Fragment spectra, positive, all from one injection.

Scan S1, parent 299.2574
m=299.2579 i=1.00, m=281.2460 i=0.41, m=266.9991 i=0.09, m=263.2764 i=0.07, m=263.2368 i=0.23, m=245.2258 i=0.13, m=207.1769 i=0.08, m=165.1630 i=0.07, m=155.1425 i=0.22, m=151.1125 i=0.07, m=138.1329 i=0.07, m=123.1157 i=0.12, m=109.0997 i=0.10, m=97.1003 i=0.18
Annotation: The ion is C18H35O3+. Estimated probability 0.97. Eluted at 6.6 min.
Peaks: 97.1003: C7H13+; 123.1157: C9H15+; 151.1125: C10H15O+; 155.1425: C10H19O+; 165.1630: C12H21+; 245.2258: C18H29+; 263.2368: C18H31O+; 281.2460: C18H33O2+; 299.2579: C18H35O3+ precursor

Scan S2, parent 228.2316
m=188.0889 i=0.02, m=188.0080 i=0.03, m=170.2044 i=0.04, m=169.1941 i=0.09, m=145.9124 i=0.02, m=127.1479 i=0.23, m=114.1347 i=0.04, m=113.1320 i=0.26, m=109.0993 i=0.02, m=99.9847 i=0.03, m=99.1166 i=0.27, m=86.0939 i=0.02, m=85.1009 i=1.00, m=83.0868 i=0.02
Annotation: The ion is C14H30NO+. Estimated probability 1.00. Eluted at 6.5 min.
Peaks: 85.1009: C6H13+; 99.1166: C7H15+; 113.1320: C8H17+; 127.1479: C9H19+; 169.1941: C12H25+

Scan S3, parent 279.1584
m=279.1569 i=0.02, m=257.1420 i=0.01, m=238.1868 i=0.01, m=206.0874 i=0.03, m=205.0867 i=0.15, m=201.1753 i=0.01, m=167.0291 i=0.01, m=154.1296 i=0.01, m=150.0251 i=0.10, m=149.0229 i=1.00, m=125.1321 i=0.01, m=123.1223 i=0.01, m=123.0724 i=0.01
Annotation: The ion is C16H23O4+. Likely class: Benzene and substituted derivatives. Estimated probability 1.00. Eluted at 6.2 min.
Peaks: 149.0229: C8H5O3+; 205.0867: C12H13O3+; 279.1569: C16H23O4+ precursor

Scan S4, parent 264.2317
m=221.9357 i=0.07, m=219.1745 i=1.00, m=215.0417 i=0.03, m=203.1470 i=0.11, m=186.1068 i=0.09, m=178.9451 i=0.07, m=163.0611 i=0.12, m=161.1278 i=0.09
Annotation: The ion is C17H30NO+. Estimated probability 1.00. Eluted at 4.0 min.
Peaks: 219.1745: C15H23O+

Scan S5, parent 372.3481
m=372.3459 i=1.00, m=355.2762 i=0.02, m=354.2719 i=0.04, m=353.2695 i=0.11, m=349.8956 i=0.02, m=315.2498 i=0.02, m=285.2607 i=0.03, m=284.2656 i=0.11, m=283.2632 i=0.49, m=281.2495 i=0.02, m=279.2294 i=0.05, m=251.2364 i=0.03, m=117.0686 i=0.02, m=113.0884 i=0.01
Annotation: The ion is C22H46NO3+. Estimated probability 0.91. Eluted at 6.0 min.
Peaks: 283.2632: C18H35O2+; 372.3459: C22H46NO3+ precursor

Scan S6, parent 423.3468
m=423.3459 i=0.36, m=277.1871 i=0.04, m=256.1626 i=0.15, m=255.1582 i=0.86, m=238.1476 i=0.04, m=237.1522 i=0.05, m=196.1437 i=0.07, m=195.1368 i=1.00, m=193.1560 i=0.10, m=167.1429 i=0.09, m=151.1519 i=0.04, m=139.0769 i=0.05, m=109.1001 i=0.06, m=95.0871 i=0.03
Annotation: The ion is C26H47O4+. This ion alone may not settle the call. Estimated probability 0.95. Eluted at 8.4 min.
Peaks: 109.1001: C8H13+; 167.1429: C11H19O+; 195.1368: C12H19O2+; 255.1582: C14H23O4+; 423.3459: C26H47O4+ precursor

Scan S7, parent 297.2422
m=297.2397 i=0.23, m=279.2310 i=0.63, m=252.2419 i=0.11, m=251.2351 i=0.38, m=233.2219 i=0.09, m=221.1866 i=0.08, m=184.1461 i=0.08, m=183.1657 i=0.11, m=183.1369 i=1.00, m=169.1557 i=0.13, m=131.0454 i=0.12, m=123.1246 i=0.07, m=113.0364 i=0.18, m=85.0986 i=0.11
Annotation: The ion is C18H33O3+. Estimated probability 1.00. Eluted at 6.3 min.
Peaks: 183.1369: C11H19O2+; 251.2351: C17H31O+; 279.2310: C18H31O2+; 297.2397: C18H33O3+ precursor

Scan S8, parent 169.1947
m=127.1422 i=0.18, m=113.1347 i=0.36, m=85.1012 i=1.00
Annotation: The ion is C12H25+. Estimated probability 0.99. Eluted at 7.8 min.
Peaks: 85.1012: C6H13+

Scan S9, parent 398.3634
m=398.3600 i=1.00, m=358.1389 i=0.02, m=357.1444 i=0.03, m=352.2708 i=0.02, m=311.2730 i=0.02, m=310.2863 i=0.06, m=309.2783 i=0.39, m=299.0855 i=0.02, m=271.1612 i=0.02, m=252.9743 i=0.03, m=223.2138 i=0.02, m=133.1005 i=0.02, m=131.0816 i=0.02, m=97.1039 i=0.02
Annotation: The ion is C24H48NO3+. Estimated probability 0.93. Eluted at 6.1 min.
Peaks: 133.1005: C10H13+; 309.2783: C20H37O2+; 398.3600: C24H48NO3+ precursor

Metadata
Source: Homo sapiens
Acquired on: maXis
Study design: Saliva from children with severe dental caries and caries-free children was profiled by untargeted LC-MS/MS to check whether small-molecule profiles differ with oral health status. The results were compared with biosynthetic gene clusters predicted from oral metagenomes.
Clinical group: healthy, caries free
Extract: methanol-water (4:1)
Method: C18 reverse phase, ESI positive, maXis
Material: saliva
Dentition stage: Mixed
Title: Children Saliva
Keywords: Saliva Childhood Caries Health
Accession: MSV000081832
